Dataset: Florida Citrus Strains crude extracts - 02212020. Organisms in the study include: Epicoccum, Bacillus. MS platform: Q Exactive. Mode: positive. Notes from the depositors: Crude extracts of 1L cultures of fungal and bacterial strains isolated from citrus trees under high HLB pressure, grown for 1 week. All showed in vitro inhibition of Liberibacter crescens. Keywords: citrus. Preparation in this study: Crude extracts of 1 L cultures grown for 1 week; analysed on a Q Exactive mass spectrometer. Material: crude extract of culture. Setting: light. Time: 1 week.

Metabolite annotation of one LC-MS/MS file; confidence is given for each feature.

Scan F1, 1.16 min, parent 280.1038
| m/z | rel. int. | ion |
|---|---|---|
| 81.0345 | 5 | C5H5O+ |
| 83.0501 | 17 | C5H7O+ |
| 85.0294 | 2 |  |
| 87.0451 | 3 |  |
| 90.9776 | 3 |  |
| 97.0293 | 3 |  |
| 99.0449 | 53 | C5H7O2+ |
| 101.0242 | 22 | C4H5O3+ |
| 101.0607 | 5 | C5H9O2+ |
| 109.0291 | 2 |  |
| 117.0553 | 100 | C5H9O3+ |
| 119.0345 | 4 |  |
| 127.0397 | 33 | C6H7O3+ |
| 145.0502 | 78 | C6H9O4+ |
| 163.0608 | 98 | C6H11O5+ |
| 164.0937 | 9 |  |
| 211.0399 | 3 |  |
| 217.0714 | 3 |  |
| 227.0557 | 17 | C10H11O6+ (2 H2O + NH3 lost) |
| 236.0697 | 3 |  |
| 239.0556 | 3 |  |
| 245.0664 | 37 | C10H13O7+ (H2O + NH3 lost) |
| 248.1152 | 11 |  |
| 263.0774 | 22 | C10H15O8+ (NH3 lost) |
| 280.0996 | 3 |  |
Call: Ion C10H18NO8+, likely [M+NH4]+ of C10H14O8; structure open.

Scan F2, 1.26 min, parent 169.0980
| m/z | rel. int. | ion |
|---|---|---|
| 81.0709 | 1 | C6H9+ (C2H4N2O2 lost) |
| 86.0609 | 1 | C4H8NO+ (C4H5NO lost) |
| 86.9566 | 1 |  |
| 95.0862 | 1 |  |
| 96.0817 | 2 | C6H10N+ (C2H3NO2 lost) |
| 98.0609 | 14 | C5H8NO+ (C3H5NO lost) |
| 105.0708 | 1 |  |
| 109.0655 | 2 | C7H9O+ (CH4N2O lost) |
| 109.0766 | 1 | C6H9N2+ (C2H4O2 lost) |
| 113.1080 | 1 | C6H13N2+ (C2O2 lost) |
| 121.0767 | 2 | C7H9N2+ (CH4O2 lost) |
| 122.0850 | 1 |  |
| 123.0448 | 1 |  |
| 123.0812 | 2 |  |
| 123.0920 | 1 | C7H11N2+ (CH2O2 lost) |
| 123.9648 | 1 |  |
| 124.0762 | 1 |  |
| 125.0605 | 1 | C7H9O2+ (CH4N2 lost) |
| 125.0716 | 1 | C6H9N2O+ (C2H4O lost) |
| 125.1080 | 1 | C7H13N2+ (CO2 lost) |
| 128.0199 | 1 |  |
| 133.0764 | 2 | C8H9N2+ (2 H2O lost) |
| 139.0874 | 1 | C7H11N2O+ (CH2O lost) |
| 141.0662 | 1 |  |
| 141.1028 | 5 | C7H13N2O+ (CO lost) |
| 151.0870 | 17 | C8H11N2O+ (H2O lost) |
| 152.0712 | 1 | C8H10NO2+ (NH3 lost) |
| 169.0978 | 100 | precursor |
Call: Ion formula C8H13N2O2+; adduct and structure open.
Candidates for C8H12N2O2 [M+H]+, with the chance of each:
- Cyclo(-Ala-Pro), CC1N=C(O)C2CCCN2C1=O: 0.15
- other: 0.85

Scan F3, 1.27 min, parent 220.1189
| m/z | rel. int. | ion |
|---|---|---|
| 85.0657 | 8 | C5H9O+ |
| 87.0813 | 2 | C5H11O+ |
| 90.0559 | 100 | C3H8NO2+ |
| 95.0502 | 4 | C6H7O+ |
| 98.0245 | 7 | C4H4NO2+ |
| 100.0400 | 2 | C4H6NO2+ |
| 103.0761 | 8 | C5H11O2+ from *C(O)C(C)(C)CO |
| 113.0606 | 2 | C6H9O2+ |
| 116.0350 | 17 | C4H6NO3+ from *C(=O)NCCC(=O)O |
| 124.0765 | 13 | C7H10NO+ (C2H8O4 lost) |
| 142.0869 | 8 | C7H12NO2+ (C2H6O3 lost) |
| 160.0980 | 3 | C7H14NO3+ from *CNC(=O)C(O)C(C)(C)CO |
| 166.0869 | 2 | C9H12NO2+ (3 H2O lost) |
| 174.1144 | 4 | C8H16NO3+ (CH2O2 lost) |
| 184.0976 | 29 | C9H14NO3+ (2 H2O lost) |
| 202.0349 | 2 |  |
| 202.1084 | 41 | C9H16NO4+ (H2O lost) |
| 220.1187 | 50 | precursor |
Call: pantothenic acid, C9H17NO5, [M+H]+, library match (level 2). SMILES C(=O)(O)CCNC(=O)C(O)C(C)(C)CO

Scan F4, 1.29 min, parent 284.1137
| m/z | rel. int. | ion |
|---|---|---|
| 81.0345 | 6 | C5H5O+ |
| 82.0660 | 8 | C5H8N+ |
| 90.0558 | 11 | C3H8NO2+ |
| 110.0608 | 5 | C6H8NO+ |
| 111.0448 | 7 | C6H7O2+ |
| 115.0397 | 5 | C5H7O3+ |
| 130.0658 | 43 | C9H8N+ |
| 138.0555 | 92 | C7H8NO2+ |
| 152.0714 | 17 | C8H10NO2+ |
| 164.0714 | 12 | C9H10NO2+ |
| 176.0713 | 25 | C10H10NO2+ |
| 178.0870 | 22 | C10H12NO2+ |
| 180.0662 | 9 | C9H10NO3+ |
| 182.0822 | 6 | C9H12NO3+ |
| 188.0713 | 5 | C11H10NO2+ (C2H8O4 lost) |
| 192.0660 | 9 | C10H10NO3+ (C3H8O3 lost) |
| 194.0817 | 13 | C10H12NO3+ (C3H6O3 lost) |
| 202.0866 | 8 | C12H12NO2+ (CH6O4 lost) |
| 204.0656 | 13 |  |
| 206.0819 | 36 | C11H12NO3+ (C2H6O3 lost) |
| 210.0768 | 39 | C10H12NO4+ (C3H6O2 lost) |
| 218.0822 | 14 | C12H12NO3+ (CH6O3 lost) |
| 220.0980 | 7 | C12H14NO3+ (CH2O2 + H2O lost) |
| 224.0916 | 7 |  |
| 238.1085 | 5 | C12H16NO4+ (CH2O2 lost) |
| 248.0922 | 25 | C13H14NO4+ (2 H2O lost) |
| 266.1033 | 39 | C13H16NO5+ (H2O lost) |
| 284.1130 | 100 | precursor |
Call: Ion formula C13H18NO6+; adduct and structure open.

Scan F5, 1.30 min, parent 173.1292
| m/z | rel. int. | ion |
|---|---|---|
| 83.0865 | 19 | C6H11+ (C2H6N2O2 lost) |
| 86.0973 | 5 | C5H12N+ (C3H5NO2 lost) |
| 87.0561 | 8 | C3H7N2O+ (C5H10O lost) |
| 93.0709 | 3 |  |
| 95.0864 | 3 |  |
| 110.0973 | 6 | C7H12N+ (CH5NO2 lost) |
| 111.0813 | 30 | C7H11O+ (CH6N2O lost) |
| 121.0658 | 3 |  |
| 122.0199 | 10 |  |
| 128.1077 | 31 | C7H14NO+ (CH3NO lost) |
| 129.0664 | 2 |  |
| 132.0043 | 2 |  |
| 138.0919 | 13 | C8H12NO+ (H2O + NH3 lost) |
| 139.0760 | 77 |  |
| 150.0148 | 15 |  |
| 156.1026 | 100 | C8H14NO2+ (NH3 lost) |
| 157.0867 | 8 |  |
| 173.1292 | 8 | precursor |
Call: Ion formula C8H17N2O2+; adduct and structure open.
